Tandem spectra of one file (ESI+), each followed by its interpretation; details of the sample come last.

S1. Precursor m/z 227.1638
55.0546 (161, C4H7+ (C9H16O3 lost)), 57.0339 (87, C3H5O+ (C10H18O2 lost)), 67.0545 (805, C5H7+ (C8H16O3 lost)), 69.0702 (206, C5H9+ (C8H14O3 lost)), 71.0492 (87, C4H7O+ (C9H16O2 lost)), 79.0544 (313, C6H7+ (C7H16O3 lost)), 81.0700 (999, C6H9+ (C7H14O3 lost)), 83.0492 (47, C5H7O+ (C8H16O2 lost)), 83.0856 (289, C6H11+ (C7H12O3 lost)), 85.0646 (45, C5H9O+ (C8H14O2 lost)), 91.0543 (391, C7H7+ (C6H16O3 lost)), 92.0575 (60), 93.0698 (601, C7H9+ (C6H14O3 lost)), 95.0854 (340, C7H11+ (C6H12O3 lost)), 97.0650 (90, C6H9O+ (C7H14O2 lost)), 97.1010 (410, C7H13+ (C6H10O3 lost)), 99.0801 (55, C6H11O+ (C7H12O2 lost)), 107.0853 (474, C8H11+ (C5H12O3 lost)), 109.1010 (142, C8H13+ (C5H10O3 lost)), 111.0805 (180, C7H11O+ (C6H12O2 lost)), 117.0698 (176, C9H9+ (C4H14O3 lost)), 121.1009 (197, C9H13+ (C4H10O3 lost)), 125.0961 (481, C8H13O+ (C5H10O2 lost)), 131.0853 (154, C10H11+ (C3H12O3 lost)), 133.1009 (219, C10H13+ (C3H10O3 lost)), 135.0806 (66), 135.1165 (336, C10H15+ (C3H8O3 lost)), 138.1355 (48), 149.1323 (717, C11H17+ (C2H6O3 lost)), 150.1356 (55), 153.0904 (44), 159.1161 (346, C12H15+ (CH8O3 lost)), 177.1273 (205), 189.1113 (286), 195.1377 (225)
Level 3: related to the [M+H-H2O]+ ion of Dodecanedioic acid, O=C(O)CCCCCCCCCCC(=O)O, with +CH2 (+14.0157 Da). That gives C13H23O3+. Most simply one more CH2 (methylated form or homolog), position undetermined. The formula is firmer than the structure. Retention time: 306 s.

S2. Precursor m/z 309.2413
55.0547 (126, C4H7+), 67.0545 (365, C5H7+), 69.0701 (259, C5H9+), 71.0857 (391, C5H11+), 79.0543 (243, C6H7+), 81.0700 (479, C6H9+), 83.0855 (192, C6H11+), 85.1011 (170, C6H13+), 91.0542 (133, C7H7+), 93.0698 (405, C7H9+), 95.0854 (409, C7H11+), 97.0647 (141, C6H9O+), 97.1011 (208, C7H13+), 99.0803 (368, C6H11O+), 105.0698 (166, C8H9+), 107.0854 (381, C8H11+), 109.0647 (148, C7H9O+), 109.1010 (277, C8H13+), 113.0959 (181, C7H13O+ (C12H20O2 lost)), 119.0854 (147, C9H11+ (C10H22O3 lost)), 121.1011 (233, C9H13+ (C10H20O3 lost)), 123.0803 (327, C8H11O+ (C11H22O2 lost)), 125.0960 (213, C8H13O+ (C11H20O2 lost)), 133.1010 (186, C10H13+ (C9H20O3 lost)), 135.1167 (371, C10H15+ (C9H18O3 lost)), 147.1166 (178, C11H15+ (C8H18O3 lost)), 149.1323 (150, C11H17+ (C8H16O3 lost)), 151.1116 (282, C10H15O+ (C9H18O2 lost)), 161.1323 (190, C12H17+ (C7H16O3 lost)), 165.1274 (215, C11H17O+ (C8H16O2 lost)), 179.1428 (143, C12H19O+ (C7H14O2 lost)), 241.1947 (123), 259.2049 (151), 277.2156 (999, C18H29O2+ (CH4O lost)), 278.2190 (125), 309.2409 (321, C19H33O3+ (precursor))
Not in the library, but it fragments like FA 18:3;O offset by +14.0157 = +CH2. Likely C19H32O3, observed as [M+H]+. Likely change: one more CH2 (methylated form or homolog). Treat the relationship as a lead only. Retention time: 307 s.

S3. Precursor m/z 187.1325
59.0495 (41, C3H7O+ (C7H12O2 lost)), 67.0545 (583, C5H7+ (C5H12O3 lost)), 81.0702 (61, C6H9+ (C4H10O3 lost)), 83.0855 (71, C6H11+ (C4H8O3 lost)), 88.0214 (64), 95.0854 (70, C7H11+ (C3H8O3 lost)), 109.1011 (999, C8H13+ (C2H6O3 lost)), 119.0853 (80, C9H11+ (CH8O3 lost)), 155.1067 (62, C9H15O2+ (CH4O lost)), 173.1172 (187, C9H17O3+ (CH2 lost))
C10H19O3+; most likely C10H18O3 as [M+H]+. No structure assigned. (p = 0.99). Retention time: 307 s.
Structure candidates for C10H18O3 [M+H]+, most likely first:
18% Methyl 9-oxononanoate, COC(=O)CCCCCCCC=O
82% none of these

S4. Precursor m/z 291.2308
55.0547 (81, C4H7+), 67.0545 (203, C5H7+), 69.0701 (105, C5H9+), 71.0857 (92, C5H11+), 74.0603 (79), 79.0543 (259, C6H7+), 81.0700 (383, C6H9+), 83.0856 (114, C6H11+), 91.0541 (96, C7H7+), 93.0698 (491, C7H9+ (C12H22O2 lost)), 95.0853 (212, C7H11+ (C12H20O2 lost)), 105.0698 (128, C8H9+ (C11H22O2 lost)), 107.0854 (342, C8H11+ (C11H20O2 lost)), 109.1010 (118, C8H13+ (C11H18O2 lost)), 119.0855 (229, C9H11+ (C10H20O2 lost)), 121.1011 (374, C9H13+ (C10H18O2 lost)), 133.1010 (200, C10H13+ (C9H18O2 lost)), 135.0803 (77, C9H11O+ (C10H20O lost)), 135.1165 (402, C10H15+ (C9H16O2 lost)), 145.1010 (87, C11H13+ (C8H18O2 lost)), 147.1167 (306, C11H15+ (C8H16O2 lost)), 149.0959 (91, C10H13O+ (C9H18O lost)), 149.1325 (292, C11H17+ (C8H14O2 lost)), 161.1320 (237, C12H17+ (C7H14O2 lost)), 163.1483 (139, C12H19+ (C7H12O2 lost)), 171.1167 (145), 175.1116 (104, C12H15O+ (C7H16O lost)), 175.1483 (229, C13H19+ (C6H12O2 lost)), 189.1275 (113, C13H17O+ (C6H14O lost)), 217.1948 (386, C16H25+ (C3H6O2 lost)), 221.1530 (75, C14H21O2+ (C5H10 lost)), 241.1949 (188, C18H25+ (CH6O2 lost)), 242.2474 (371), 243.2509 (96), 259.2054 (285, C18H27O+ (CH4O lost)), 291.2314 (999, C19H31O2+ (precursor))
Ion formula C19H31O2+; adduct and structure open. Class: Fatty Acyls. (p = 1.00). Retention time: 308 s.

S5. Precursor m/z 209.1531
50.0042 (28), 51.0071 (29), 57.0340 (38, C3H5O+ (C10H16O lost)), 57.9926 (30), 67.0545 (84, C5H7+ (C8H14O2 lost)), 81.0700 (146, C6H9+ (C7H12O2 lost)), 84.9598 (84), 85.0650 (32, C5H9O+ (C8H12O lost)), 85.9632 (47), 93.0700 (57, C7H9+ (C6H12O2 lost)), 95.0491 (254, C6H7O+ (C7H14O lost)), 95.0854 (142, C7H11+ (C6H10O2 lost)), 109.0655 (57, C7H9O+ (C6H12O lost)), 127.1114 (74, C8H15O+ (C5H6O lost)), 135.1167 (83, C10H15+ (C3H6O2 lost)), 135.8549 (36), 142.9646 (42), 149.1325 (60, C11H17+ (C2H4O2 lost)), 186.9650 (93), 191.1434 (42, C13H19O+ (H2O lost)), 203.9372 (42), 209.1535 (999, C13H21O2+ (precursor))
Ion formula C13H21O2+; adduct and structure open. (p = 0.98). Retention time: 308 s.

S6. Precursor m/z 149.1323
67.0545 (150, C5H7+ (C6H10 lost)), 69.0702 (64, C5H9+ (C6H8 lost)), 79.0544 (133, C6H7+ (C5H10 lost)), 81.0700 (362, C6H9+ (C5H8 lost)), 82.0732 (21), 83.0855 (31, C6H11+ (C5H6 lost)), 91.0541 (30, C7H7+ (C4H10 lost)), 93.0699 (387, C7H9+ (C4H8 lost)), 94.0730 (24), 95.0857 (40, C7H11+ (C4H6 lost)), 105.0695 (20, C8H9+ (C3H8 lost)), 107.0855 (342, C8H11+ (C3H6 lost)), 108.0886 (19), 121.0284 (32), 121.1011 (156, C9H13+ (C2H4 lost)), 122.0190 (21), 149.1324 (999, C11H17+ (precursor))
Ion formula C11H17+; adduct and structure open. (p = 1.00). Retention time: 309 s.

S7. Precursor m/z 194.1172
58.0656 (147, C3H8N+ (C8H8O2 lost)), 67.0546 (27, C5H7+ (C6H9NO2 lost)), 71.9521 (30), 81.0699 (36, C6H9+ (C5H7NO2 lost)), 93.0700 (31, C7H9+ (C4H7NO2 lost)), 95.0857 (28, C7H11+ (C4H5NO2 lost)), 107.0489 (31, C7H7O+ (C4H9NO lost)), 135.0439 (533, C8H7O2+ (C3H9N lost)), 135.1165 (23, C10H15+ (CHNO2 lost)), 136.0469 (27), 194.1173 (999, C11H16NO2+ (precursor))
Ion formula C11H16NO2+; adduct and structure open. (p = 1.00). Retention time: 310 s.
Structure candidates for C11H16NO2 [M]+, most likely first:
30% (4-carboxyphenyl)methyl-trimethylazanium, C[N+](C)(C)Cc1ccc(C(=O)O)cc1
70% none of these

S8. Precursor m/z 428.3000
67.0546 (123, C5H7+), 71.0860 (116, C5H11+), 81.0702 (129, C6H9+), 93.0702 (108, C7H9+), 100.1119 (113, C6H14N+), 131.0860 (67, C10H11+), 147.1161 (86, C11H15+), 154.1225 (185, C9H16NO+), 243.0903 (130), 259.2046 (322), 276.2312 (409, C18H30NO+ (C5H12O5 lost)), 294.2425 (137, C18H32NO2+ (C5H10O4 lost)), 318.2420 (156, C20H32NO2+ (C3H10O4 lost)), 368.2796 (999, C21H38NO4+ (C2H4O2 lost)), 410.2899 (995, C23H40NO5+ (H2O lost))
Ion formula C23H42NO6+; adduct and structure open. (p = 0.99). Retention time: 312 s.

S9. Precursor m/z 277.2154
55.0547 (101, C4H7+), 67.0546 (206, C5H7+), 69.0702 (119, C5H9+), 71.0858 (169, C5H11+), 79.0544 (197, C6H7+ (C12H22O2 lost)), 81.0700 (243, C6H9+ (C12H20O2 lost)), 83.0855 (95, C6H11+ (C12H18O2 lost)), 91.0542 (97, C7H7+ (C11H22O2 lost)), 93.0699 (445, C7H9+ (C11H20O2 lost)), 95.0490 (53, C6H7O+ (C12H22O lost)), 95.0855 (195, C7H11+ (C11H18O2 lost)), 99.0803 (112, C6H11O+ (C12H18O lost)), 105.0698 (88, C8H9+ (C10H20O2 lost)), 107.0854 (270, C8H11+ (C10H18O2 lost)), 109.1011 (117, C8H13+ (C10H16O2 lost)), 119.0857 (94, C9H11+ (C9H18O2 lost)), 121.1011 (216, C9H13+ (C9H16O2 lost)), 129.0697 (52, C10H9+ (C8H20O2 lost)), 131.0855 (57, C10H11+ (C8H18O2 lost)), 133.1011 (83, C10H13+ (C8H16O2 lost)), 135.1168 (222, C10H15+ (C8H14O2 lost)), 145.1010 (51, C11H13+ (C7H16O2 lost)), 147.1165 (118, C11H15+ (C7H14O2 lost)), 149.1325 (160, C11H17+ (C7H12O2 lost)), 151.1118 (80, C10H15O+ (C8H14O lost)), 159.1166 (48, C12H15+ (C6H14O2 lost)), 161.1326 (109, C12H17+ (C6H12O2 lost)), 163.1116 (95, C11H15O+ (C7H14O lost)), 163.1490 (77, C12H19+ (C6H10O2 lost)), 165.1273 (58, C11H17O+ (C7H12O lost)), 171.1165 (57), 175.1481 (43, C13H19+ (C5H10O2 lost)), 185.1320 (47), 241.1949 (70, C18H25+ (2 H2O lost)), 259.2054 (125, C18H27O+ (H2O lost)), 277.2157 (999, C18H29O2+ (precursor))
Ion formula C18H29O2+; adduct and structure open. (p = 1.00). Retention time: 313 s.

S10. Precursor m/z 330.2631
55.0547 (64, C4H7+), 66.0520 (42), 67.0545 (92, C5H7+), 81.0698 (48, C6H9+), 83.0856 (54, C6H11+), 84.9592 (58), 90.9765 (49), 97.1012 (494, C7H13+), 107.0852 (75, C8H11+), 125.0960 (771, C8H13O+), 171.1012 (157, C9H15O3+ (C9H21NO lost)), 189.1120 (999, C9H17O4+ (C9H19N lost)), 190.1149 (58), 277.2157 (426, C18H29O2+ (2 H2O + NH3 lost)), 295.2265 (52, C18H31O3+ (H2O + NH3 lost))
C18H36NO4+; most likely C18H32O4 as [M+NH4]+. No structure assigned. (p = 0.73). Retention time: 321 s.
Structure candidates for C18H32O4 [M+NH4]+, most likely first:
49% 9-[(Z)-non-2-enoxy]-9-oxononanoic acid, CCCCCCC=CCOC(=O)CCCCCCCC(=O)O
51% none of these

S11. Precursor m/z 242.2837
57.0702 (206, C4H9+ (C12H27N lost)), 71.0858 (198, C5H11+ (C11H25N lost)), 88.0136 (31), 130.1591 (64, C8H20N+ (C8H16 lost)), 131.0840 (40), 145.0997 (36), 164.0116 (36), 242.2838 (999, C16H36N+ (precursor))
Ion formula C16H36N+; adduct and structure open. Class: Organonitrogen compounds. (p = 1.00). Retention time: 326 s.

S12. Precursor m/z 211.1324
55.0547 (227, C4H7+ (C8H12O3 lost)), 57.0339 (62, C3H5O+ (C9H14O2 lost)), 67.0545 (170, C5H7+ (C7H12O3 lost)), 69.0338 (74, C4H5O+ (C8H14O2 lost)), 69.0700 (92, C5H9+ (C7H10O3 lost)), 79.0545 (281, C6H7+ (C6H12O3 lost)), 81.0335 (999, C5H5O+ (C7H14O2 lost)), 81.0699 (366, C6H9+ (C6H10O3 lost)), 83.0492 (343, C5H7O+ (C7H12O2 lost)), 83.0856 (643, C6H11+ (C6H8O3 lost)), 84.9597 (98), 91.0542 (249, C7H7+ (C5H12O3 lost)), 93.0698 (104, C7H9+ (C5H10O3 lost)), 95.0488 (368, C6H7O+ (C6H12O2 lost)), 95.0856 (68, C7H11+ (C5H8O3 lost)), 97.0648 (73, C6H9O+ (C6H10O2 lost)), 97.1011 (86, C7H13+ (C5H6O3 lost)), 105.0698 (110, C8H9+ (C4H10O3 lost)), 107.0854 (100, C8H11+ (C4H8O3 lost)), 109.0646 (88, C7H9O+ (C5H10O2 lost)), 109.1011 (79, C8H13+ (C4H6O3 lost)), 111.0805 (184, C7H11O+ (C5H8O2 lost)), 119.0855 (99, C9H11+ (C3H8O3 lost)), 121.1008 (68, C9H13+ (C3H6O3 lost)), 128.9506 (65), 129.0697 (79, C10H9+ (C2H10O3 lost)), 131.0855 (114, C10H11+ (C2H8O3 lost)), 133.1013 (195, C10H13+ (C2H6O3 lost)), 147.1166 (252, C11H15+ (CH2O2 + H2O lost)), 149.0123 (197), 157.1014 (255, C12H13+ (3 H2O lost)), 175.1119 (200, C12H15O+ (2 H2O lost)), 184.0920 (80), 193.0984 (66), 193.1221 (755, C12H17O2+ (H2O lost)), 211.1321 (316, C12H19O3+ (precursor))
Ion formula C12H19O3+; adduct and structure open. (p = 1.00). Retention time: 327 s.

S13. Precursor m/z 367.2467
67.0545 (57, C5H7+), 69.0701 (75, C5H9+), 71.0857 (377, C5H11+), 81.0699 (51, C6H9+), 97.1011 (54, C7H13+), 99.0804 (277, C6H11O+), 107.0854 (43, C8H11+), 125.0961 (68, C8H13O+), 275.2000 (81, C18H27O2+ (C3H8O3 lost)), 293.2104 (999, C18H29O3+ (C3H6O2 lost)), 294.2137 (95), 367.2466 (454, C21H35O5+ (precursor))
Ion formula C21H35O5+; adduct and structure open. (p = 0.96). Retention time: 330 s.

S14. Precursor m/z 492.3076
86.0965 (202, C5H12N+), 104.1069 (620, C5H14NO+), 184.0732 (999, C5H15NO4P+), 492.3056 (75, C24H47NO7P+ (precursor))
LPC 16:2, C24H46NO7P, [M+H]+; lysophosphatidylcholine by its class-specific fragments. Retention time: 330 s.

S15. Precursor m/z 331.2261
57.0541 (111), 71.0859 (227, C5H11+), 74.0830 (154), 80.9480 (175), 105.0697 (263, C8H9+), 145.1009 (206, C11H13+ (C10H18O3 lost)), 145.8439 (158), 201.1268 (673, C14H17O+ (C7H14O2 lost)), 299.1998 (264, C20H27O2+ (CH4O lost)), 331.2266 (999, C21H31O3+ (precursor))
Ion formula C21H31O3+; adduct and structure open. (p = 0.98). Retention time: 331 s.
Structure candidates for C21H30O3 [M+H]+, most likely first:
11% Abiesadine n, COC(C)(C)c1ccc2c(c1)CCC1C(C)(C(=O)O)CCCC21C
7% COC(=O)Cc1cc(CCCC2CC2)cc(CCCC2CC2)c1O
6% COCC12C(=CCC3C4CCC(=O)C4(C)CCC31)CC(=O)CC2C
76% none of these

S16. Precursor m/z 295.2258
55.0183 (73, C3H3O+), 55.0547 (197, C4H7+), 57.0703 (140, C4H9+), 67.0544 (313, C5H7+), 69.0335 (67, C4H5O+), 69.0702 (272, C5H9+), 71.0857 (240, C5H11+), 79.0544 (273, C6H7+), 81.0700 (427, C6H9+), 83.0857 (220, C6H11+), 91.0540 (78, C7H7+), 93.0699 (489, C7H9+), 95.0491 (152, C6H7O+), 95.0853 (435, C7H11+), 97.0284 (162, C5H5O2+ (C13H26O lost)), 97.0647 (74, C6H9O+ (C12H22O2 lost)), 97.1012 (158, C7H13+ (C11H18O3 lost)), 105.0697 (207, C8H9+ (C10H22O3 lost)), 107.0852 (335, C8H11+ (C10H20O3 lost)), 109.1010 (260, C8H13+ (C10H18O3 lost)), 111.0801 (81, C7H11O+ (C11H20O2 lost)), 119.0856 (205, C9H11+ (C9H20O3 lost)), 121.1009 (212, C9H13+ (C9H18O3 lost)), 125.0961 (70, C8H13O+ (C10H18O2 lost)), 133.0647 (999, C9H9O+ (C9H22O2 lost)), 133.1011 (277, C10H13+ (C8H18O3 lost)), 135.1166 (208, C10H15+ (C8H16O3 lost)), 139.1118 (160, C9H15O+ (C9H16O2 lost)), 147.1169 (185, C11H15+ (C7H16O3 lost)), 149.1323 (181, C11H17+ (C7H14O3 lost)), 151.1116 (205, C10H15O+ (C8H16O2 lost)), 157.1006 (70, C12H13+ (C6H18O3 lost)), 161.1324 (149, C12H17+ (C6H14O3 lost)), 259.2036 (67), 277.2158 (785, C18H29O2+ (H2O lost)), 295.2254 (863, C18H31O3+ (precursor))
Ion formula C18H31O3+; adduct and structure open. (p = 1.00). Retention time: 332 s.

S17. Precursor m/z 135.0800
79.0543 (41, C6H7+ (C3H4O lost)), 91.0541 (85, C7H7+ (C2H4O lost)), 105.0698 (108, C8H9+ (CH2O lost)), 107.0854 (999, C8H11+ (CO lost)), 108.0886 (62), 135.0804 (111, C9H11O+ (precursor))
Ion formula C9H11O+; adduct and structure open. (p = 1.00). Retention time: 333 s.

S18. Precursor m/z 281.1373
57.0339 (175, C3H5O+), 61.0287 (68, C2H5O2+), 69.0337 (445, C4H5O+), 81.0333 (42, C5H5O+), 81.0699 (113, C6H9+), 82.9450 (48), 83.0491 (157, C5H7O+ (C10H14O4 lost)), 83.0854 (41, C6H11+ (C9H10O5 lost)), 85.0283 (139, C4H5O2+ (C11H16O3 lost)), 91.0389 (150, C3H7O3+ (C12H14O2 lost)), 95.0852 (51, C7H11+ (C8H10O5 lost)), 107.0854 (571, C8H11+ (C7H10O5 lost)), 110.1046 (46), 111.0440 (123, C6H7O2+ (C9H14O3 lost)), 119.0852 (147, C9H11+ (C6H10O5 lost)), 129.0546 (61, C6H9O3+ (C9H12O2 lost)), 133.1016 (40, C10H13+ (C5H8O5 lost)), 135.0803 (999, C9H11O+ (C6H10O4 lost)), 136.0836 (55), 147.0649 (45, C6H11O4+ (C9H10O lost))
Ion formula C15H21O5+; adduct and structure open. (p = 1.00). Retention time: 335 s.
Structure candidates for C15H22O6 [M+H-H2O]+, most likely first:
27% Cc1ccc(C2OC(CO)C(O)C(C(O)CO)O2)cc1C
9% Cc1ccc(C2OCC(O)C(C(O)C(O)CO)O2)cc1C
7% Cc1ccc(C2OCC(O)C(C(O)C(O)CO)O2)c(C)c1
57% none of these

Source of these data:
Source: Mus musculus
Instrument: Q Exactive
Preparation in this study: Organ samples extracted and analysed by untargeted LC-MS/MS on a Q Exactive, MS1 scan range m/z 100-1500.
This injection: sex: female
Dataset: ABX 3D Mouse Plates 22-28
Accession: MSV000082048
